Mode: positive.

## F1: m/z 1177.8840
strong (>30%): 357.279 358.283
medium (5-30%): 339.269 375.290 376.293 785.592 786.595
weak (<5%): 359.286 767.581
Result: Unassigned. It comes off at 360 s.

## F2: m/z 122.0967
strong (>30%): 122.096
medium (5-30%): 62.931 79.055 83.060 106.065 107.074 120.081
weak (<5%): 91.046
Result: Ion C8H12N+, likely [M+H]+ of C8H11N; structure open. Likely class: Pyridines and derivatives. It comes off at 728 s.
Ranked candidates for C8H11N [M+H]+: 0.38 2,4,6-Trimethylpyridine, Cc1cc(C)nc(C)c1; 0.04 2,3,6-trimethylpyridine, Cc1ccc(C)c(C)n1; 0.58 not listed
Peak assignments: 79.055 = C6H7+ (loss of C2H5N); 106.065 = C7H8N+ (loss of CH4); 122.096 = C8H12N+ (precursor)

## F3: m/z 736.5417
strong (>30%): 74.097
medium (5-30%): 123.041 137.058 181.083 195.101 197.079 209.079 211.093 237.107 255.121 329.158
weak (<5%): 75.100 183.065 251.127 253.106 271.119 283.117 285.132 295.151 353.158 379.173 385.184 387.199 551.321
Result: No confident match or formula. It comes off at 671 s.

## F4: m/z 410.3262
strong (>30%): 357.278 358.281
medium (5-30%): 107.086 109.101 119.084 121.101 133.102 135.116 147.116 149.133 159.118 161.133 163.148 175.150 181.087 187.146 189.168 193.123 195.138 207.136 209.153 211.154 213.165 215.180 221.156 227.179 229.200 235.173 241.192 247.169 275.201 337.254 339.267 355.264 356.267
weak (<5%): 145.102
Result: The ion is C24H44NO4+. Likely class: Steroids and steroid derivatives. It comes off at 365 s.
Ranked candidates for C24H40O4 [M+NH4]+: 0.07 Deoxycholic acid, CC(CCC(=O)O)C1CCC2C3CCC4CC(O)CCC4(C)C3CC(O)C12C; 0.03 Avideoxycholic acid, CC(CCC(=O)O)C1C(O)CC2C3CCC4CC(O)CCC4(C)C3CCC21C; 0.03 ChenoDeoxyCholic acid, CC(CCC(=O)O)C1CCC2C3C(O)CC4CC(O)CCC4(C)C3CCC12C; 0.87 not listed
Peak assignments: 107.086 = C8H11+; 109.101 = C8H13+; 119.084 = C9H11+; 121.101 = C9H13+; 133.102 = C10H13+; 135.116 = C10H15+; 145.102 = C11H13+; 147.116 = C11H15+; 149.133 = C11H17+; 159.118 = C12H15+; 161.133 = C12H17+; 163.148 = C12H19+; 181.087 = C10H13O3+; 193.123 = C12H17O2+; 195.138 = C12H19O2+; 209.153 = C13H21O2+; 213.165 = C16H21+ (loss of C8H23NO4); 215.180 = C16H23+ (loss of C8H21NO4); 339.267 = C24H35O+ (loss of H9NO3); 357.278 = C24H37O2+ (loss of 2 H2O + NH3)

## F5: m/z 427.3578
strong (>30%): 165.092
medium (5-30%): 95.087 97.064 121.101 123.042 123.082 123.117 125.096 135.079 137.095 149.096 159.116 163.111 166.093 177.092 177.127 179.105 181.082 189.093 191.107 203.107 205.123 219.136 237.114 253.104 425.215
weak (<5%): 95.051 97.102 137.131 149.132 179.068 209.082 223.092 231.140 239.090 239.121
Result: The ion is C29H47O2+. It comes off at 494 s.
Ranked candidates for C29H46O2 [M+H]+: 0.15 CC(C)=CCCC(C)CCCC(C)=CCCC1(C)CCc2c(C)c(O)c(C)c(C)c2O1 (in silico); 0.03 C=CC(C(C)CCC=C(C)CCCC(C)C)C1(C)CCc2c(C)c(O)c(C)c(C)c2O1; 0.82 not listed
Peak assignments: 95.087 = C7H11+; 97.064 = C6H9O+; 97.102 = C7H13+; 121.101 = C9H13+; 123.082 = C8H11O+; 123.117 = C9H15+; 125.096 = C8H13O+; 149.096 = C10H13O+; 149.132 = C11H17+; 159.116 = C12H15+; 163.111 = C11H15O+; 165.092 = C10H13O2+; 177.092 = C11H13O2+; 177.127 = C12H17O+; 191.107 = C12H15O2+; 203.107 = C13H15O2+; 205.123 = C13H17O2+; 231.140 = C15H19O2+ (loss of C14H28)

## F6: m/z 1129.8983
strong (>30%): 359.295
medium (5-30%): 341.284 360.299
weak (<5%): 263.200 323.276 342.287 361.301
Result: No annotation. It comes off at 419 s.

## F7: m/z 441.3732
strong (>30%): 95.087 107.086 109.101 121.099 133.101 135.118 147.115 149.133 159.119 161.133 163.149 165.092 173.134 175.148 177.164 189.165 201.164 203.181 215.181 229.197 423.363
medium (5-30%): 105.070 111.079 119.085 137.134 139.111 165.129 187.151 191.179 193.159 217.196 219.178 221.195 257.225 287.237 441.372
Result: Level 2: Soyaspongenol C | C30H48O2 | [M+H]+ | CC1(C)C=CC2(C)CCC3(C)C(=CCC4C5(C)CCC(O)C(C)(CO)C5CCC43C)C2C1. (Lipids and lipid-like molecules > Prenol lipids). It comes off at 438 s.
Peak assignments: 95.087 = C7H11+; 105.070 = C8H9+; 107.086 = C8H11+; 109.101 = C8H13+; 111.079 = C7H11O+; 119.085 = C9H11+; 133.101 = C10H13+; 135.118 = C10H15+; 137.134 = C10H17+; 149.133 = C11H17+; 159.119 = C12H15+; 161.133 = C12H17+; 163.149 = C12H19+; 175.148 = C13H19+; 177.164 = C13H21+; 189.165 = C14H21+; 191.179 = C14H23+; 201.164 = C15H21+; 203.181 = C15H23+; 215.181 = C16H23+; 217.196 = C16H25+; 229.197 = C17H25+; 257.225 = C19H29+ (loss of C11H20O2); 423.363 = C30H47O+ (loss of H2O); 441.372 = C30H49O2+ (precursor)

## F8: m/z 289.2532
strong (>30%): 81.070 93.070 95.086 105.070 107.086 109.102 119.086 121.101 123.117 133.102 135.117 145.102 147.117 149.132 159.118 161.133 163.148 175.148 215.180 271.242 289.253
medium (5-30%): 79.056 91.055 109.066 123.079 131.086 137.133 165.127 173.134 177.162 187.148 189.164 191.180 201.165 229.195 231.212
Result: The ion is C20H33O+. It comes off at 400 s.
Peak assignments: 81.070 = C6H9+; 91.055 = C7H7+ (loss of C13H26O); 93.070 = C7H9+ (loss of C13H24O); 95.086 = C7H11+ (loss of C13H22O); 105.070 = C8H9+ (loss of C12H24O); 107.086 = C8H11+ (loss of C12H22O); 109.066 = C7H9O+ (loss of C13H24); 109.102 = C8H13+ (loss of C12H20O); 119.086 = C9H11+ (loss of C11H22O); 121.101 = C9H13+ (loss of C11H20O); 123.117 = C9H15+ (loss of C11H18O); 131.086 = C10H11+ (loss of C10H22O); 133.102 = C10H13+ (loss of C10H20O); 135.117 = C10H15+ (loss of C10H18O); 137.133 = C10H17+ (loss of C10H16O); 145.102 = C11H13+ (loss of C9H20O); 147.117 = C11H15+ (loss of C9H18O); 149.132 = C11H17+ (loss of C9H16O); 159.118 = C12H15+ (loss of C8H18O); 161.133 = C12H17+ (loss of C8H16O); 163.148 = C12H19+ (loss of C8H14O); 165.127 = C11H17O+ (loss of C9H16); 173.134 = C13H17+ (loss of C7H16O); 175.148 = C13H19+ (loss of C7H14O); 187.148 = C14H19+ (loss of C6H14O); 189.164 = C14H21+ (loss of C6H12O); 191.180 = C14H23+ (loss of C6H10O); 201.165 = C15H21+ (loss of C5H12O); 215.180 = C16H23+ (loss of C4H10O); 229.195 = C17H25+ (loss of C3H8O); 231.212 = C17H27+ (loss of C3H6O); 271.242 = C20H31+ (loss of H2O); 289.253 = C20H33O+ (precursor)

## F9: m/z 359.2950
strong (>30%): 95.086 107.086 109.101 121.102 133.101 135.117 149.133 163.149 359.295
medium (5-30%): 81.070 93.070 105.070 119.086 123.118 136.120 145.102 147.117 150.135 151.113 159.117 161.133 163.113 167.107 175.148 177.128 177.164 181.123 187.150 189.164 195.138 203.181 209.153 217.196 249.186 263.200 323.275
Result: The ion is C24H39O2+. Likely class: Steroids and steroid derivatives. It comes off at 416 s.
Peak assignments: 81.070 = C6H9+; 93.070 = C7H9+; 95.086 = C7H11+; 105.070 = C8H9+; 107.086 = C8H11+; 109.101 = C8H13+; 119.086 = C9H11+; 121.102 = C9H13+; 123.118 = C9H15+; 133.101 = C10H13+; 135.117 = C10H15+; 145.102 = C11H13+; 147.117 = C11H15+; 149.133 = C11H17+; 151.113 = C10H15O+; 159.117 = C12H15+; 161.133 = C12H17+ (loss of C12H22O2); 163.113 = C11H15O+ (loss of C13H24O); 163.149 = C12H19+ (loss of C12H20O2); 167.107 = C10H15O2+ (loss of C14H24); 175.148 = C13H19+ (loss of C11H20O2); 177.128 = C12H17O+ (loss of C12H22O); 177.164 = C13H21+ (loss of C11H18O2); 181.123 = C11H17O2+ (loss of C13H22); 187.150 = C14H19+ (loss of C10H20O2); 189.164 = C14H21+ (loss of C10H18O2); 195.138 = C12H19O2+ (loss of C12H20); 203.181 = C15H23+ (loss of C9H16O2); 209.153 = C13H21O2+ (loss of C11H18); 217.196 = C16H25+ (loss of C8H14O2); 249.186 = C16H25O2+ (loss of C8H14); 263.200 = C17H27O2+ (loss of C7H12); 323.275 = C24H35+ (loss of 2 H2O); 359.295 = C24H39O2+ (precursor)

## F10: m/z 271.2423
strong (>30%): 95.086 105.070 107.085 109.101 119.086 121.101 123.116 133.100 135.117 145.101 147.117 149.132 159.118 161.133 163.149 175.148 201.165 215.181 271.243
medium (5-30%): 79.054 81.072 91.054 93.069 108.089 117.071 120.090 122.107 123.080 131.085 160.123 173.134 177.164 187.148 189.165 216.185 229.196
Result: Best ion formula, uncertain: C20H31+. Co-elutes with F8, which gives this ion as a fragment: possibly formed in the source. It comes off at 400 s.
Peak assignments: 79.054 = C6H7+ (loss of C14H24); 91.054 = C7H7+ (loss of C13H24); 93.069 = C7H9+ (loss of C13H22); 95.086 = C7H11+ (loss of C13H20); 105.070 = C8H9+ (loss of C12H22); 107.085 = C8H11+ (loss of C12H20); 109.101 = C8H13+ (loss of C12H18); 117.071 = C9H9+ (loss of C11H22); 119.086 = C9H11+ (loss of C11H20); 121.101 = C9H13+ (loss of C11H18); 131.085 = C10H11+ (loss of C10H20); 133.100 = C10H13+ (loss of C10H18); 135.117 = C10H15+ (loss of C10H16); 145.101 = C11H13+ (loss of C9H18); 147.117 = C11H15+ (loss of C9H16); 149.132 = C11H17+ (loss of C9H14); 159.118 = C12H15+ (loss of C8H16); 161.133 = C12H17+ (loss of C8H14); 163.149 = C12H19+ (loss of C8H12); 173.134 = C13H17+ (loss of C7H14); 175.148 = C13H19+ (loss of C7H12); 177.164 = C13H21+ (loss of C7H10); 187.148 = C14H19+ (loss of C6H12); 189.165 = C14H21+ (loss of C6H10); 201.165 = C15H21+ (loss of C5H10); 215.181 = C16H23+ (loss of C4H8); 229.196 = C17H25+ (loss of C3H6); 271.243 = C20H31+ (precursor)

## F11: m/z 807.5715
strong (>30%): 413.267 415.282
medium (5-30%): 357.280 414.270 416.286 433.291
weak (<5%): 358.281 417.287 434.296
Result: The ion is C48H80NaO8+. Likely class: Steroids and steroid derivatives. It comes off at 363 s.

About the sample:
Source: Homo sapiens
Mass spectrometer: maXis
Preparation in this study: Fecal extracts analysed by C18 reversed-phase UHPLC with positive-mode LC-MS/MS on a Bruker maXis Impact.
This injection: method: C18 RP-UHPLC, positive mode, Bruker maXis Impact; treatment: baseline before ketone supplementation; material: feces; time: baseline
Study: OSU - STAK - Human Fecal Samples - Ketone Supplementation
